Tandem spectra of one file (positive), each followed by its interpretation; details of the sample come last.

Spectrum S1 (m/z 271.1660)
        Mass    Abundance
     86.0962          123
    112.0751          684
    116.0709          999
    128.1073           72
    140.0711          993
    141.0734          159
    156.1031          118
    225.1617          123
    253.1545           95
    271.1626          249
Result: Main product ions: 140.0711 C7H10NO2+, 116.0709 C5H10NO2+, 112.0751 C6H10NO+. Likely formula C13H22N2O4 ([M+H]+, ion C13H23N2O4+). Likely class: Carboxylic acids and derivatives. Elutes at 2.6 min.

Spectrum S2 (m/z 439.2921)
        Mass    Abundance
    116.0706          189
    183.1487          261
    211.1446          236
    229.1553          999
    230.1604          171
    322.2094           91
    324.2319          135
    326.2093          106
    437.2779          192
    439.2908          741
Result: Fragments: 229.1553 C11H21N2O3+, 211.1446 C11H19N2O2+, 183.1487 C10H19N2O+, 116.0706 C5H10NO2+. Likely formula C22H38N4O5 ([M+H]+, ion C22H39N4O5+). Likely class: Polypeptides. Elutes at 3.1 min.
Candidates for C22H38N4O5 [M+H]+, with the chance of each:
0.07 CCC(C)C(N)C(=O)N1CCCC1C(=O)NC(CC(C)C)C(=O)N1CCCC1C(=O)O (in silico)
0.06 CC(C)CC(N)C(=O)N1CCCC1C(=O)NC(CC(C)C)C(=O)N1CCCC1C(=O)O (in silico)
0.04 CCC(C)C(NC(=O)C1CCCN1C(=O)C(N)CC(C)C)C(=O)N1CCCC1C(=O)O (in silico)
0.83 other

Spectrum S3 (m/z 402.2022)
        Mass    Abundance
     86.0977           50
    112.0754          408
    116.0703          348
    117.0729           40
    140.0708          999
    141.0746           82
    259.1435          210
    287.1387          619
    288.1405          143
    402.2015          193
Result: Fragment formulas: 287.1387 C16H19N2O3+, 259.1435 C15H19N2O2+, 140.0708 C7H10NO2+, 116.0703 C5H10NO2+, 112.0754 C6H10NO+. Likely formula C21H27N3O5 ([M+H]+, ion C21H28N3O5+). Likely class: Polypeptides. Elutes at 3.3 min.
Candidates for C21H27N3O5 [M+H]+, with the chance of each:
0.23 CC(=O)N1CCCC1C(=O)NC(Cc1ccccc1)C(=O)N1CCCC1C(=O)O (in silico)
0.77 other

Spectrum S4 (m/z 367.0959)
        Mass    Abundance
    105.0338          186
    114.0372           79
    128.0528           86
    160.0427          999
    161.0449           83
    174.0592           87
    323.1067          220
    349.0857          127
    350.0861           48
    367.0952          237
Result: Assigned ions: 349.0857 C16H17N2O5S+, 323.1067 C15H19N2O4S+, 174.0592 C7H12NO2S+, 160.0427 C6H10NO2S+, 128.0528 C6H10NS+, 105.0338 C7H5O+. Likely formula C16H18N2O6S ([M+H]+, ion C16H19N2O6S+). Elutes at 3.2 min.
Candidates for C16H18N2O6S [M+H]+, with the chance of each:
0.15 CC1(C)SC(C(NC(=O)C(=O)c2ccccc2)C(=O)O)NC1C(=O)O (in silico)
0.06 CC1(C)SC(C(=O)C(NC(=O)c2ccccc2)C(=O)O)NC1C(=O)O (in silico)
0.79 other

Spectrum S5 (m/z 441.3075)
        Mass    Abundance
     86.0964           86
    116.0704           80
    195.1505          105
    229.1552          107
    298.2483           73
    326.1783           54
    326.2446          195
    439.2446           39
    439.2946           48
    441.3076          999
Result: Fragments: 326.2446 C17H32N3O3+, 229.1552 C11H21N2O3+, 116.0704 C5H10NO2+, 86.0964 C5H12N+. Likely formula C22H40N4O5 ([M+H]+, ion C22H41N4O5+). Elutes at 2.9 min.

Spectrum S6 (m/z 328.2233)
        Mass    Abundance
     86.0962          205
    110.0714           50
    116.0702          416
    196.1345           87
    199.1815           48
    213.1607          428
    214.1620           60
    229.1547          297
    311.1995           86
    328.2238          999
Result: Assigned ions: 229.1547 C11H21N2O3+, 213.1607 C11H21N2O2+, 199.1815 C11H23N2O+, 116.0702 C5H10NO2+, 110.0714 C5H8N3+, 86.0962 C5H12N+. Likely formula C16H29N3O4 ([M+H]+, ion C16H30N3O4+). Elutes at 2.6 min.
Candidates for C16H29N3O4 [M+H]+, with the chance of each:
0.15 Val-Leu-Pro, CC(C)CC(NC(=O)C(N)C(C)C)C(=O)N1CCCC1C(=O)O
0.10 Val-Ile-Pro, CCC(C)C(NC(=O)C(N)C(C)C)C(=O)N1CCCC1C(=O)O
0.05 Ile-Val-Pro, CCC(C)C(N)C(=O)NC(C(=O)N1CCCC1C(=O)O)C(C)C
0.05 Leu-Val-Pro, CC(C)CC(N)C(=O)NC(C(=O)N1CCCC1C(=O)O)C(C)C
0.65 other

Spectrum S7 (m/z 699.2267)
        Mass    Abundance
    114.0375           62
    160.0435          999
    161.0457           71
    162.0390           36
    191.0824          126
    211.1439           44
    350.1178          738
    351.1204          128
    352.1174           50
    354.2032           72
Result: Peaks explained: 191.0824 C10H11N2O2+, 160.0435 C6H10NO2S+. Ion formula C32H39N6O8S2+; adduct and structure open. Likely class: Peptidomimetics. Elutes at 2.8 min.

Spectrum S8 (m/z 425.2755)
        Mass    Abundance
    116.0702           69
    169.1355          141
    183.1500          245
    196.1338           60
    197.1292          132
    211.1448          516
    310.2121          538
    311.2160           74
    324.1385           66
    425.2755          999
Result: Peaks explained: 310.2121 C16H28N3O3+, 211.1448 C11H19N2O2+, 183.1500 C10H19N2O+. Likely formula C21H36N4O5 ([M+H]+, ion C21H37N4O5+). Elutes at 3.1 min.
Candidates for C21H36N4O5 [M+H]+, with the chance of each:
0.07 CC(C)CC(N)C(=O)N1CCCC1C(=O)NC(C(=O)N1CCCC1C(=O)O)C(C)C (in silico)
0.05 CCC(C)C(N)C(=O)N1CCCC1C(=O)NC(C(=O)N1CCCC1C(=O)O)C(C)C (in silico)
0.88 other

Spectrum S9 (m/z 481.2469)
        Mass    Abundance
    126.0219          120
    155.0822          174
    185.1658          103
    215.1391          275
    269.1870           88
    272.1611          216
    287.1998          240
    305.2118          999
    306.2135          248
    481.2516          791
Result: Unassigned. Elutes at 3.3 min.

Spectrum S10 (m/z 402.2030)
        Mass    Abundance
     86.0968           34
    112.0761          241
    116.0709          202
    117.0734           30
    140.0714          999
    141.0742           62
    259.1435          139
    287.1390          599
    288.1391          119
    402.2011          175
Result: Fragment formulas: 288.1391 C20H18NO+, 287.1390 C16H19N2O3+, 259.1435 C15H19N2O2+, 140.0714 C7H10NO2+, 116.0709 C5H10NO2+, 112.0761 C6H10NO+. Likely formula C21H27N3O5 ([M+H]+, ion C21H28N3O5+). Elutes at 3.3 min.
Candidates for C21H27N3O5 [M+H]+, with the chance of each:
0.23 CC(=O)N1CCCC1C(=O)NC(Cc1ccccc1)C(=O)N1CCCC1C(=O)O (in silico)
0.77 other

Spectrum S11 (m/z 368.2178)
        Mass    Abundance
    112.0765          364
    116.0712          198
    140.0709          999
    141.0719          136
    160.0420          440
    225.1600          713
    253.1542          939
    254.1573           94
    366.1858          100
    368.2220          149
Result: Fragments: 253.1542 C13H21N2O3+, 225.1600 C12H21N2O2+, 140.0709 C7H10NO2+, 112.0765 C6H10NO+. Likely formula C18H29N3O5 ([M+H]+, ion C18H30N3O5+). Likely class: Polypeptides. Elutes at 2.9 min.
Candidates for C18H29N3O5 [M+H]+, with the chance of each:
0.09 CCC(C)C(NC(=O)C1CCCN1C(C)=O)C(=O)N1CCCC1C(=O)O (in silico)
0.08 CC(=O)N1CCCC1C(=O)NC(CC(C)C)C(=O)N1CCCC1C(=O)O (in silico)
0.83 other

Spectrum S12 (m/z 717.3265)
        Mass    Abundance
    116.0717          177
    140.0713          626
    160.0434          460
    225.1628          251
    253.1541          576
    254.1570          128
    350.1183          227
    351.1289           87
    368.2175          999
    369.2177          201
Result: Unknown. Elutes at 2.9 min.

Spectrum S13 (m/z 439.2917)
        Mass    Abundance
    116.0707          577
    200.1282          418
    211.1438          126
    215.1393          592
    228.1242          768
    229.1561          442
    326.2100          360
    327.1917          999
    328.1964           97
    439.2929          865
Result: Main product ions: 327.1917 C16H27N2O5+, 215.1393 C10H19N2O3+. Likely formula C22H38N4O5 ([M+H]+, ion C22H39N4O5+). Likely class: Polypeptides. Elutes at 3.3 min.

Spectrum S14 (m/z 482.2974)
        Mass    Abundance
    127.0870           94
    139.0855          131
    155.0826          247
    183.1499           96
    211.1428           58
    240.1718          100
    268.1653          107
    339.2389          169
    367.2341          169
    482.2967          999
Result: Peaks explained: 367.2341 C18H31N4O4+, 339.2389 C17H31N4O3+, 268.1653 C13H22N3O3+, 155.0826 C7H11N2O2+. Likely formula C23H39N5O6 ([M+H]+, ion C23H40N5O6+). Likely class: Polypeptides. Elutes at 2.5 min.

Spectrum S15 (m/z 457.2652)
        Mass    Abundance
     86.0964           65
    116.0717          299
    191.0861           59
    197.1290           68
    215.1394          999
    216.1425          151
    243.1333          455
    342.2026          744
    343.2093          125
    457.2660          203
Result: Main product ions: 342.2026 C16H28N3O5+, 243.1333 C11H19N2O4+, 215.1394 C10H19N2O3+, 197.1290 C10H17N2O2+, 191.0861 C15H11+, 86.0964 C5H12N+. Likely formula C21H36N4O7 ([M+H]+, ion C21H37N4O7+). Likely class: Carboxylic acids and derivatives. Elutes at 2.8 min.
Candidates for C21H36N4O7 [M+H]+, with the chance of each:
0.07 CC(C)CC(NC(=O)C(N)CCC(=O)O)C(=O)NC(C(=O)N1CCCC1C(=O)O)C(C)C (in silico)
0.06 CCC(C)C(NC(=O)C(N)CCC(=O)O)C(=O)NC(C(=O)N1CCCC1C(=O)O)C(C)C (in silico)
0.87 other

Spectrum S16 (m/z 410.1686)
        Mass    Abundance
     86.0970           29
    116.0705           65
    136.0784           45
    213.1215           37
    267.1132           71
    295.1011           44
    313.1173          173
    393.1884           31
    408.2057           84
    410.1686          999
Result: Likely formula C20H25N3O5 ([M+Na]+, ion C20H25N3NaO5+). Another ion of the same compound would help confirm this. Elutes at 3.2 min.

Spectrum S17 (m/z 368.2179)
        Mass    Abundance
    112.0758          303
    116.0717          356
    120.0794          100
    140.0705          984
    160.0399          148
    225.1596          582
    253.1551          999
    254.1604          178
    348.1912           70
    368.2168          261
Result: Fragments: 253.1551 C13H21N2O3+, 225.1596 C12H21N2O2+, 140.0705 C7H10NO2+, 112.0758 C6H10NO+. Likely formula C18H29N3O5 ([M+H]+, ion C18H30N3O5+). Elutes at 2.9 min.
Candidates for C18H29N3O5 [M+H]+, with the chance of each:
0.09 CCC(C)C(NC(=O)C1CCCN1C(C)=O)C(=O)N1CCCC1C(=O)O (in silico)
0.08 CC(=O)N1CCCC1C(=O)NC(CC(C)C)C(=O)N1CCCC1C(=O)O (in silico)
0.83 other

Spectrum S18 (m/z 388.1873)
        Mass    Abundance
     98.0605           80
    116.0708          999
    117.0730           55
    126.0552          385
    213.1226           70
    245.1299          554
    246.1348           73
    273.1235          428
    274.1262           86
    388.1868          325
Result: Main product ions: 273.1235 C15H17N2O3+, 126.0552 C6H8NO2+, 116.0708 C5H10NO2+, 98.0605 C5H8NO+. Likely formula C20H25N3O5 ([M+H]+, ion C20H26N3O5+). Elutes at 3.1 min.
Candidates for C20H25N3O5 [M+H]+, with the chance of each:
0.20 O=CN1CCCC1C(=O)NC(Cc1ccccc1)C(=O)N1CCCC1C(=O)O (in silico)
0.80 other

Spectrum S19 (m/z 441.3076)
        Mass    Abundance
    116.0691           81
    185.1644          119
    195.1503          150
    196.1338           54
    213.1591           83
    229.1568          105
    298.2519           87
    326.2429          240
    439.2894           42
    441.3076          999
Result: Peaks explained: 326.2429 C17H32N3O3+, 213.1591 C11H21N2O2+, 196.1338 C11H18NO2+, 185.1644 C10H21N2O+. Likely formula C22H40N4O5 ([M+H]+, ion C22H41N4O5+). Elutes at 2.9 min.

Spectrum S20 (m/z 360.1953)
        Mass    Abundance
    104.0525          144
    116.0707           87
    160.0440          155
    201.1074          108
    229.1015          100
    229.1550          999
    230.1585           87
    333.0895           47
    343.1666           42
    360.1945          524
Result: Likely formula C16H29N3O4S ([M+H]+, ion C16H30N3O4S+). Elutes at 3.2 min.
Candidates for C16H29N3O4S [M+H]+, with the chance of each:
0.10 Met-Pro-Ile, CCC(C)C(NC(=O)C1CCCN1C(=O)C(N)CCSC)C(=O)O
0.90 other

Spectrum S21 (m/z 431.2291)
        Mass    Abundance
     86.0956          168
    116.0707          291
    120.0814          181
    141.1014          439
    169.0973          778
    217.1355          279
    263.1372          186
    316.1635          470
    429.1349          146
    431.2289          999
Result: Fragment formulas: 169.0973 C8H13N2O2+, 141.1014 C7H13N2O+. Ion formula C22H31N4O5+; adduct and structure open. Elutes at 2.9 min.

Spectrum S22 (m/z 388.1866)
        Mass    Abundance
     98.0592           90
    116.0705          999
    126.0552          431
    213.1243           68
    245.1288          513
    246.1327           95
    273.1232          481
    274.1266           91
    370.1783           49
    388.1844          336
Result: Assigned ions: 273.1232 C15H17N2O3+, 245.1288 C14H17N2O2+, 116.0705 C5H10NO2+. Likely formula C20H25N3O5 ([M+H]+, ion C20H26N3O5+). Likely class: Carboxylic acids and derivatives. Elutes at 3.1 min.
Candidates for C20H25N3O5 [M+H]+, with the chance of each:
0.20 O=CN1CCCC1C(=O)NC(Cc1ccccc1)C(=O)N1CCCC1C(=O)O (in silico)
0.80 other

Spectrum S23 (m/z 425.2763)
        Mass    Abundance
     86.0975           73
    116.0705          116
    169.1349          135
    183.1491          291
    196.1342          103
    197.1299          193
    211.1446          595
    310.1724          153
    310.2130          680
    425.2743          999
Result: Likely formula C21H36N4O5 ([M+H]+, ion C21H37N4O5+). Elutes at 3.1 min.
Candidates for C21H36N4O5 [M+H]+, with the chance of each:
0.07 CC(C)CC(N)C(=O)N1CCCC1C(=O)NC(C(=O)N1CCCC1C(=O)O)C(C)C (in silico)
0.05 CCC(C)C(N)C(=O)N1CCCC1C(=O)NC(C(=O)N1CCCC1C(=O)O)C(C)C (in silico)
0.88 other

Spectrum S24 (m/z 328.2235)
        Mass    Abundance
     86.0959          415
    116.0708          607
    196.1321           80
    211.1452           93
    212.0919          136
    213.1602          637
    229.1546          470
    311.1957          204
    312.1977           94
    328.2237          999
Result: Assigned ions: 229.1546 C11H21N2O3+, 213.1602 C11H21N2O2+, 116.0708 C5H10NO2+. Likely formula C16H29N3O4 ([M+H]+, ion C16H30N3O4+). Likely class: Carboxylic acids and derivatives. Elutes at 2.6 min.
Candidates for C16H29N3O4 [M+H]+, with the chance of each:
0.06 Leu-Val-Pro, CC(C)CC(N)C(=O)NC(C(=O)N1CCCC1C(=O)O)C(C)C
0.04 Ile-Val-Pro, CCC(C)C(N)C(=O)NC(C(=O)N1CCCC1C(=O)O)C(C)C
0.03 Val-Leu-Pro, CC(C)CC(NC(=O)C(N)C(C)C)C(=O)N1CCCC1C(=O)O
0.87 other

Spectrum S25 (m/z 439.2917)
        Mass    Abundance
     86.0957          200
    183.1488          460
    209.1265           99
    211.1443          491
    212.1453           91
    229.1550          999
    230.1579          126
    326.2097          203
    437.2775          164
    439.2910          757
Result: Fragments: 229.1550 C11H21N2O3+, 211.1443 C11H19N2O2+. Likely formula C22H38N4O5 ([M+H]+, ion C22H39N4O5+). Likely class: Polypeptides. Elutes at 3.1 min.
Candidates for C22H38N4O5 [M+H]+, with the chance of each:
0.07 CCC(C)C(N)C(=O)N1CCCC1C(=O)NC(CC(C)C)C(=O)N1CCCC1C(=O)O (in silico)
0.06 CC(C)CC(N)C(=O)N1CCCC1C(=O)NC(CC(C)C)C(=O)N1CCCC1C(=O)O (in silico)
0.04 CCC(C)C(NC(=O)C1CCCN1C(=O)C(N)CC(C)C)C(=O)N1CCCC1C(=O)O (in silico)
0.83 other

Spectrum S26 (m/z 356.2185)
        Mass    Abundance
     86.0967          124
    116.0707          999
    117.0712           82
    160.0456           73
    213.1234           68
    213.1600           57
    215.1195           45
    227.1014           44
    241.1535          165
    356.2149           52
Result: Likely formula C17H29N3O5 ([M+H]+, ion C17H30N3O5+). Likely class: Carboxylic acids and derivatives. Elutes at 3.1 min.

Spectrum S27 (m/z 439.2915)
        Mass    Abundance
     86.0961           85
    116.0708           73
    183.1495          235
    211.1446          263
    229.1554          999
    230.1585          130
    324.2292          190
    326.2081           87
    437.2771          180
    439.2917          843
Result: Main product ions: 324.2292 C17H30N3O3+, 229.1554 C11H21N2O3+, 211.1446 C11H19N2O2+, 183.1495 C10H19N2O+. Likely formula C22H38N4O5 ([M+H]+, ion C22H39N4O5+). Likely class: Polypeptides. Elutes at 3.1 min.
Candidates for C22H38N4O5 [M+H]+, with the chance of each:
0.07 CCC(C)C(N)C(=O)N1CCCC1C(=O)NC(CC(C)C)C(=O)N1CCCC1C(=O)O (in silico)
0.06 CC(C)CC(N)C(=O)N1CCCC1C(=O)NC(CC(C)C)C(=O)N1CCCC1C(=O)O (in silico)
0.04 CCC(C)C(NC(=O)C1CCCN1C(=O)C(N)CC(C)C)C(=O)N1CCCC1C(=O)O (in silico)
0.83 other

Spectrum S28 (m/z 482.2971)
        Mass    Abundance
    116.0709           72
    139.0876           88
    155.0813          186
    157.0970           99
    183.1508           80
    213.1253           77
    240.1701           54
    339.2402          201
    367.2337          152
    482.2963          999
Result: Main product ions: 367.2337 C18H31N4O4+, 339.2402 C17H31N4O3+, 155.0813 C7H11N2O2+. Likely formula C23H39N5O6 ([M+H]+, ion C23H40N5O6+). Likely class: Polypeptides. Elutes at 2.6 min.

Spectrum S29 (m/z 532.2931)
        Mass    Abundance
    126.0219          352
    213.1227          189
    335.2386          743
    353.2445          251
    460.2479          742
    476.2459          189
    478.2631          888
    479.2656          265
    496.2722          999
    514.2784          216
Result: Assigned ions: 496.2722 C26H42NO6S+, 478.2631 C26H40NO5S+, 126.0219 C2H8NO3S+. Likely formula C26H45NO8S ([M+H]+, ion C26H46NO8S+). Likely class: Steroids and steroid derivatives. Elutes at 3.2 min.

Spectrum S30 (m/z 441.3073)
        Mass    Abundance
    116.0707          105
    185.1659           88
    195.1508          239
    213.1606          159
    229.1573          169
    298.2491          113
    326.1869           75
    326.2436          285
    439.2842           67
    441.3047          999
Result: Peaks explained: 326.2436 C17H32N3O3+, 298.2491 C16H32N3O2+, 213.1606 C11H21N2O2+. Likely formula C22H40N4O5 ([M+H]+, ion C22H41N4O5+). Elutes at 2.9 min.

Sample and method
Organism or sample type: Mus musculus
Mass spectrometer: maXis
Sample: method: reverse phase C18, ESI positive, maXis Impact HD; extract: ethanol-water (9:1); health: NASH, obesity, ABX; antibiotics: ampicillin, vancomycin, neomycin, metronidazole; strain: C57Bl/6; time: 6 months; treatment: high-fat diet; material: feces
Project: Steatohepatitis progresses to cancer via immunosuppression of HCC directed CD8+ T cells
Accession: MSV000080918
